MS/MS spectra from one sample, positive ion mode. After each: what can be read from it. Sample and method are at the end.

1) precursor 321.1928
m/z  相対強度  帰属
86.1004  13
114.1040  24  C5H12N3+
117.0368  18
128.1218  30
129.1015  16
145.0296  129  C9H5O2+
177.0553  513  C10H9O3+
178.0605  26
179.0624  13
190.0865  12
247.1403  17
248.1300  67  C14H18NO3+ (C2H7N3 lost)
249.1335  22
265.1553  22  C14H21N2O3+ (C2H4N2 lost)
266.1505  13
290.1490  36  C15H20N3O3+ (CH5N lost)
300.1171  12
305.1676  17
321.1915  999  C16H25N4O3+ (precursor)
Annotation: C16H25N4O3+; most likely C16H24N4O3 as [M+H]+. No structure assigned. (p = 0.95). tR 1.9 min.
Ranked candidates for C16H24N4O3 [M+H]+: CN=C(N)NCCCCNC(=O)C=Cc1ccc(O)c(OC)c1 (in silico): 0.20; none of these: 0.80

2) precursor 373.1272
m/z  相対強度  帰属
161.0653  30
180.0395  35
211.0234  54  C9H7O6+
212.0216  29
227.0708  29
229.0333  30
230.0493  51
259.0534  29
269.0789  31
272.0728  45
282.0578  29
292.9656  29
298.0835  30
299.0169  33
299.0629  65
311.0925  32
314.9352  31
315.0815  43
325.0690  75
328.0637  43
341.7246  30
343.0305  35
343.0836  939  C18H15O7+ (C2H6 lost)
344.0836  150
353.8708  44
358.1070  73
370.9689  30
373.1295  999  C20H21O7+ (precursor)
Annotation: C20H21O7+; most likely C20H20O7 as [M+H]+. No structure assigned. (p = 0.97). tR 5.7 min.

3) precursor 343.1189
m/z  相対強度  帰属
153.0214  14
163.0714  14
177.0562  7
181.0139  39  C8H5O5+
257.0844  7
269.0450  7
284.0693  13
285.0754  58  C16H13O5+ (C3H6O lost)
312.0627  9
313.0716  330  C17H13O6+ (C2H6 lost)
314.0222  8
314.0718  69
327.0786  25
328.0985  69
329.0925  10
343.1186  999  C19H19O6+ (precursor)
Annotation: Level 3: C19H18O6 | [M+H]+ | 6-Demethoxytangeretin or isomer | COc1ccc(-c2cc(=O)c3c(OC)cc(OC)c(OC)c3o2)cc1. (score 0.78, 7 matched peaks). tR 4.9 min.

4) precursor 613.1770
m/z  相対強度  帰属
125.0622  120
151.0406  999  C8H7O3+
152.0394  111
177.0173  111
193.0497  191  C10H9O4+
195.0296  359  C9H7O5+
205.0523  92  C11H9O4+
219.0293  178  C11H7O5+
261.0421  104  C13H9O6+
279.0471  126
297.0604  362  C13H13O8+
298.0723  71
299.0633  90
313.0710  165  C17H13O6+
331.0779  73
343.0810  194  C18H15O7+
361.0915  248  C18H17O8+
362.0808  125
385.0881  92
427.0888  98  C18H19O12+
445.1175  221
463.1215  989  C22H23O11+
464.1298  397
465.1294  87  C18H25O14+
481.1348  642  C22H25O12+
482.1195  108
483.1318  61  C25H23O10+
595.1680  71  C27H31O15+ (H2O lost)
Annotation: C27H33O16+; most likely C27H32O16 as [M+H]+. No structure assigned. (p = 0.96). tR 1.9 min.

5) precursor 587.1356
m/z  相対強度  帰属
207.0701  40
251.0049  20  C7H7O10+
283.0617  40  C16H11O5+
313.0700  68
335.0581  54
349.9603  18
366.9870  18
369.0318  46
381.0288  25
387.0431  92
405.0508  122  C18H13O11+
415.1023  24
417.0560  45
419.0765  37
433.1145  20
437.0867  134
438.0854  22
455.0947  272  C21H20NaO10+
456.1008  69
458.0832  26
518.1059  43
560.1042  18
565.1561  20
584.1332  120
584.6301  59
584.9304  18
585.1326  50
587.1393  999  C26H28NaO14+ (precursor)
Annotation: C26H28NaO14+; most likely C26H28O14 as [M+Na]+. No structure assigned. (p = 0.95). tR 2.3 min.

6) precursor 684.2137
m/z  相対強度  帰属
85.0273  226
109.0312  103
147.0581  93
151.0338  93
153.0237  163
159.0296  223  C6H7O5+
177.0567  286  C10H9O3+
231.0602  143
237.0767  137  C12H13O5+
249.0601  100  C9H13O8+
273.0305  120
273.0747  999  C15H13O5+
274.0827  176
295.0551  107
296.0741  130
336.0882  117  C19H14NO5+
355.0949  127
369.1158  113  C24H17O4+
373.1335  117  C13H25O12+
399.0985  143  C10H23O16+
422.1400  107
471.1327  110
521.1265  186
546.1234  107
547.1295  133  C22H27O16+
645.1672  120
667.1932  210  C30H35O17+ (NH3 lost)
669.1915  103
Annotation: Ion formula C30H38NO17+; adduct and structure open. (p = 0.91). tR 3.1 min.
Ranked candidates for C30H34O17 [M+NH4]+: 6''-O-Malonylnaringin, CC1OC(OC2C(Oc3cc(O)c4c(c3)OC(c3ccc(O)cc3)CC4=O)OC(COC(=O)CC(=O)O)C(O)C2O)C(O)C(O)C1O: 0.20; COC(=O)CC(=O)OCC1OC(OC2=Cc3c(O)cc(O)cc3OC2c2ccc(O)cc2)C(OC2OCC(O)C(O)C2O)C(O)C1O: 0.06; none of these: 0.74

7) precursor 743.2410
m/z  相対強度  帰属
85.0288  115  C4H5O2+
129.0532  35
147.0666  112  C6H11O4+
153.0192  99  C7H5O4+
163.0625  39
195.0293  47  C9H7O5+
245.0433  75
263.0575  65  C13H11O6+
271.0621  108  C15H11O5+
273.0768  999  C15H13O5+
274.0804  203
275.0840  65
297.0787  65  C17H13O5+
309.1205  55  C12H21O9+
315.0851  60  C17H15O6+
383.1075  37
401.1245  50  C21H21O8+
409.1069  38
417.1214  60  C21H21O9+
419.1328  77  C21H23O9+
425.1133  44
433.1126  58  C21H21O10+
435.1332  221
436.1331  53
505.5383  38
581.1880  174  C27H33O14+
582.2032  85
595.1765  36
Annotation: C33H43O19+; most likely C33H42O19 as [M+H]+. No structure assigned. (p = 0.96). tR 2.0 min.

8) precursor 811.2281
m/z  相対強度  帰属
85.0291  196  C4H5O2+
109.0275  97  C6H5O2+
127.0393  539  C6H7O3+
145.0489  138  C6H9O4+
153.0186  219  C7H5O4+
189.0431  134
189.0740  107
213.0402  260  C9H9O6+
231.0519  359  C9H11O7+
237.0765  188  C12H13O5+
255.0907  221
273.0732  999
274.0834  138
291.0775  105
315.0845  180
315.0990  229
341.0851  105  C22H13O4+
375.0961  336  C15H19O11+
393.1019  171
395.1236  340  C15H23O12+
401.1244  101  C21H21O8+
419.1323  142
503.1371  250
521.1340  153
539.1552  202  C28H27O11+
647.1462  161
665.1743  194  C30H33O17+
757.1898  109  C32H37O21+ (C4H6 lost)
Annotation: C36H43O21+; most likely C36H42O21 as [M+H]+. No structure assigned. (p = 0.95). tR 3.4 min.

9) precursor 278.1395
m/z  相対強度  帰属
130.9132  57
131.0424  304
131.1526  51
132.0549  104
142.0142  81
143.0482  81
145.0917  101
152.0607  69
175.0376  69
177.0553  54  C10H9O3+
185.9295  54
189.0248  66
189.0547  999  C11H9O3+ (C4H11NO lost)
190.0593  51
194.9480  57
204.0641  66
215.0749  83
220.9451  89
231.1006  63  C14H15O3+ (CH5NO lost)
237.0630  101
243.0467  63
243.1044  292  C15H15O3+ (H2O + NH3 lost)
253.9531  51
261.0707  57
261.1109  474
262.0857  92
262.1307  116
263.2336  72
Annotation: C15H20NO4+; most likely C15H16O4 as [M+NH4]+. No structure assigned. (p = 0.92). tR 4.4 min.
Ranked candidates for C15H16O4 [M+NH4]+: Isomeranzin, COc1ccc2ccc(=O)oc2c1CC(=O)C(C)C: 0.35; Meranzin, COc1ccc2ccc(=O)oc2c1CC1OC1(C)C: 0.06; Auraptenol, C=C(C)C(O)Cc1c(OC)ccc2ccc(=O)oc12: 0.04; none of these: 0.55

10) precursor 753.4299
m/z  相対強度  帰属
120.0785  29
198.1224  67
217.1364  91  C13H17N2O+
226.1211  354
227.1242  35
245.1346  77
246.1315  43  C7H16N7O3+
268.1618  26  C8H22N5O5+
311.2128  31  C20H27N2O+
339.2079  111
340.2056  52
368.2297  26
396.2231  199
397.2250  32
470.2415  42
481.3088  38
482.3317  28
483.0625  26
494.2817  28  C27H36N5O4+
509.3086  86
510.3158  43
555.3334  28
560.5332  26
583.3255  31
640.3404  108  C33H46N5O8+
641.3376  54
725.4324  100  C37H57N8O7+ (CO lost)
753.4304  999  C38H57N8O8+ (precursor)
Annotation: C38H57N8O8+; most likely C38H56N8O8 as [M+H]+. No structure assigned. Class: Carboxylic acids and derivatives. (p = 0.93). tR 4.6 min.

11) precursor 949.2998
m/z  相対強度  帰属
85.0294  23
175.0384  119  C10H7O3+
207.0663  999  C11H11O4+
208.0689  92
271.0642  25
351.1110  57  C17H19O8+
353.1227  20
369.1176  180  C17H21O9+
641.1771  41
642.1789  23
787.2493  22
Annotation: C44H53O23+; most likely C44H52O23 as [M+H]+. No structure assigned. (p = 0.94). tR 3.0 min.

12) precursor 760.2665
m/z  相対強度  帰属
85.0297  112  C4H5O2+
86.0233  44
145.0523  74
147.0684  34
153.0202  121  C7H5O4+
179.1108  41
193.0858  35
195.0322  39
273.0764  999  C15H13O5+
274.0808  199
287.0589  54
309.1320  50  C16H21O6+
315.0831  54
339.1158  34
383.1147  42  C21H19O7+
399.0634  45  C9H19O17+
411.1046  45  C29H15O3+
419.1374  46  C21H23O9+
420.1652  37
435.1268  210  C21H23O10+
436.1316  78
503.0246  38
567.4922  53
581.1835  189
583.2055  57
597.1642  52
608.6494  35
654.8431  45
Annotation: C33H46NO19+; most likely C33H42O19 as [M+NH4]+. No structure assigned. Class: Flavonoids. (p = 0.94). tR 2.0 min.
Ranked candidates for C33H42O19 [M+NH4]+: CC1OC(OCC2OC(Oc3cc(O)c4c(c3)OC(c3ccc(OC5OC(CO)C(O)C(O)C5O)cc3)CC4=O)C(O)C(O)C2O)C(O)C(O)C1O: 0.16; CC1OC(OC2C(Oc3cc(O)c4c(c3)OC(c3ccc(O)cc3)CC4=O)OC(CO)C(O)C2O)C(O)C(O)C1OC1OC(CO)C(O)C(O)C1O: 0.11; CC1OC(OC2C(Oc3cc(O)c4c(c3)OC(c3ccc(OC5OC(CO)C(O)C(O)C5O)cc3)CC4=O)OC(CO)C(O)C2O)C(O)C(O)C1O: 0.09; none of these: 0.64

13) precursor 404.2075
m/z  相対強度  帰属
85.0294  23
93.0722  32
99.0447  55  C5H7O2+
105.0708  999  C8H9+
106.0738  46
111.0423  43
119.0488  37
121.0661  443  C8H9O+
122.0708  21
124.9511  29
129.0557  99  C6H9O3+
147.0659  84  C6H11O4+
196.9795  21
263.0886  20
267.1227  323  C14H19O5+
268.1300  23
269.1278  22
281.1036  65  C14H17O6+
373.0965  60
387.1796  598  C22H27O6+ (NH3 lost)
388.1874  214
Annotation: C22H30NO6+; most likely C22H26O6 as [M+NH4]+. No structure assigned. (p = 0.96). tR 5.4 min.
Ranked candidates for C22H26O6 [M+NH4]+: Cc1ccc(C2OC3COC(c4ccc(C)cc4)OC3C(C(O)CO)O2)cc1: 0.47; Cc1cccc(C2OC3COC(c4cccc(C)c4)OC3C(C(O)CO)O2)c1: 0.06; Cc1ccccc1C1OC2COC(c3ccccc3C)OC2C(C(O)CO)O1: 0.05; Cc1ccc(C2OCC(C3OC(c4ccc(C)cc4)OC3C(O)CO)O2)cc1: 0.04; none of these: 0.38

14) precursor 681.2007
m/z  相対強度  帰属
85.0291  51  C4H5O2+
87.0105  50
109.0311  99
125.0616  39
127.0391  105  C6H7O3+
129.0549  63  C6H9O3+
145.0502  74  C6H9O4+
153.0193  192  C7H5O4+
161.0607  83  C10H9O2+
169.0551  42
184.0670  37
190.0526  42
237.0789  66  C12H13O5+
249.0642  80
286.0789  43
287.0928  999  C16H15O5+
288.0958  191
289.0964  60
315.1070  75  C14H19O8+
325.1185  48
337.1069  46  C20H17O5+
377.1146  75
389.1526  49  C28H21O2+
436.1277  48
517.1353  49  C25H25O12+
535.1497  147  C25H27O13+
636.1277  43
678.1729  45
Annotation: C31H37O17+; most likely C31H36O17 as [M+H]+. No structure assigned. Class: Flavonoids. (p = 0.91). tR 3.9 min.
Ranked candidates for C31H36O17 [M+H]+: COc1ccc(C2CC(=O)c3c(O)cc(OC4OC(COC(=O)CC(=O)O)C(O)C(O)C4OC4OC(C)C(O)C(O)C4O)cc3O2)cc1 (in silico): 0.14; none of these: 0.86

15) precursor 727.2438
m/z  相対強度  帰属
85.0286  190  C4H5O2+
111.0436  83  C6H7O2+
127.0448  37
127.0915  41
129.0578  201
147.0662  229  C6H11O4+
153.0179  138  C7H5O4+
163.0692  43
177.0573  47
195.0269  66
239.0932  74  C12H15O5+
257.0981  39
271.0656  45  C8H15O10+
273.0775  999  C15H13O5+
274.0802  181
293.1243  217  C12H21O8+
309.1236  51
315.0827  50
339.0873  122  C19H15O6+
384.1183  42
400.1142  43
401.1208  110
417.1266  50  C14H25O14+
419.1358  183  C21H23O9+
420.1396  86
435.1280  121  C21H23O10+
459.1273  55  C23H23O10+
477.1355  60
Annotation: C33H43O18+; most likely C33H42O18 as [M+H]+. No structure assigned. (p = 0.95). tR 2.5 min.
Ranked candidates for C33H42O18 [M+H]+: Naringin 6''-rhamnoside, CC1OC(OCC2OC(Oc3cc(O)c4c(c3)OC(c3ccc(O)cc3)CC4=O)C(OC3OC(C)C(O)C(O)C3O)C(O)C2O)C(O)C(O)C1O: 0.16; CC1OC(OC2C(OC3C(Oc4cc(O)c5c(c4)OC(c4ccc(O)cc4)CC5=O)OC(CO)C(O)C3O)OC(C)C(O)C2O)C(O)C(O)C1O (in silico): 0.04; none of these: 0.80

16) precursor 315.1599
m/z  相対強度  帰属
81.0702  32
93.0704  139  C7H9+
95.0865  21
107.0864  95  C8H11+
109.1020  23
119.0496  22
135.1177  403  C10H15+
136.1208  52
149.0619  26
153.1279  155  C10H17O+
154.1301  25
163.0400  999  C9H7O3+
164.0429  68
175.0396  72  C10H7O3+
189.0558  45  C11H9O3+
199.0412  36
201.0535  43
213.0548  38
297.1513  54  C19H21O3+ (H2O lost)
Annotation: C19H23O4+; most likely C19H22O4 as [M+H]+. No structure assigned. (p = 0.75). tR 6.2 min.
Ranked candidates: CC(=CCOc1ccc2ccc(=O)oc2c1)CCC1OC1(C)C as [M+H]+: 0.13; Marmin, CC(=CCOc1ccc2ccc(=O)oc2c1)CCC(O)C(C)(C)O as [M+H-H2O]+: 0.12; C=C(C)C(O)CCC(C)=CCOc1ccc2ccc(=O)oc2c1 as [M+H]+: 0.06; 7-(8-hydroxy-3,7-dimethylocta-2,6-dienoxy)chromen-2-one, CC(=CCCC(C)=CCOc1ccc2ccc(=O)oc2c1)CO as [M+H]+: 0.03; none of these: 0.66

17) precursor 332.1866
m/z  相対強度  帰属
81.0705  39
93.0701  100  C7H9+
107.0861  83  C8H11+
135.1177  399  C10H15+
136.1214  39
153.1282  250  C10H17O+
154.1306  35
163.0394  999  C9H7O3+
164.0437  94
175.0393  79  C10H7O3+
189.0575  25
199.0396  42
201.0562  57  C12H9O3+
213.0561  36
215.0724  25
255.1023  27
297.1484  139  C19H21O3+ (H2O + NH3 lost)
298.1516  30
Annotation: C19H26NO4+; most likely C19H22O4 as [M+NH4]+. No structure assigned. (p = 0.99). tR 6.2 min.
Ranked candidates for C19H22O4 [M+NH4]+: CC(=CCOc1ccc2ccc(=O)oc2c1)CCC1OC1(C)C: 0.10; C=C(C)C(O)CCC(C)=CCOc1ccc2ccc(=O)oc2c1: 0.03; none of these: 0.87

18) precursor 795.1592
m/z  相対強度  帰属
145.0285  52  C9H5O2+
149.0633  75
162.0228  44
177.0565  259  C10H9O3+
178.0597  175
199.0401  154  C12H7O3+
215.0076  44
233.0262  299
239.0239  38
259.1136  35
260.1108  33
279.1378  40
280.1447  37
364.2676  46
406.1290  37
406.1633  130
408.1812  80
409.0028  40
409.0741  999
409.1564  33
410.0834  52
410.1976  37
447.9737  44
450.0358  37
483.2123  37
522.9429  34
598.8294  46
793.2066  37
Annotation: Ion formula C32H36NaO22+; adduct and structure open. Class: Organooxygen compounds. (p = 0.97). tR 1.7 min.

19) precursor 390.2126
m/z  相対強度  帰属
83.0491  22
111.0438  54  C6H7O2+
141.0913  38
151.0786  23
169.0904  47
187.0960  247  C9H15O4+
188.1057  43
192.0308  23
217.1759  36
245.1389  49  C12H21O5+
373.1885  999  C18H29O8+ (NH3 lost)
374.1957  265
382.8735  23
Annotation: C18H32NO8+; most likely C18H28O8 as [M+NH4]+. No structure assigned. (p = 0.97). tR 5.2 min.
Ranked candidates for C18H28O8 [M+NH4]+: O=C1CCCCC(=O)OCCCOC(=O)CCCCC(=O)OCCCO1 (in silico): 0.09; CC1COC(=O)CCCCC(=O)OC(C)COC(=O)CCCCC(=O)O1 (in silico): 0.05; CC1COC(=O)CCCCC(=O)OCC(C)OC(=O)CCCCC(=O)O1 (in silico): 0.03; none of these: 0.83

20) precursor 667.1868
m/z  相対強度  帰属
127.0405  38
145.0495  21
153.0196  111  C7H5O4+
237.0776  22
249.0603  32
271.0609  999  C15H11O5+
272.0619  157
273.0763  313  C15H13O5+
274.0877  50
313.0911  22
395.1129  22
521.1286  58  C24H25O13+
622.0305  22
665.1699  367
Annotation: C30H35O17+; most likely C30H34O17 as [M+H]+. No structure assigned. Class: Flavonoids. (p = 0.92). tR 3.2 min.

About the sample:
Organism or sample type: Citrus sinensis
MS platform: maXis 4G
Preparation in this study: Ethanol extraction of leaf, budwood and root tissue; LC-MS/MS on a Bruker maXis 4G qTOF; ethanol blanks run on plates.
Run details: material: Leaf; extract: ethanol; setting: orchard grove; strain: Ruby Red scion; health: Sick; genotype: rootstock 897 (Cleo x Flying Dragon Trifoliate); disease rating: 4
Data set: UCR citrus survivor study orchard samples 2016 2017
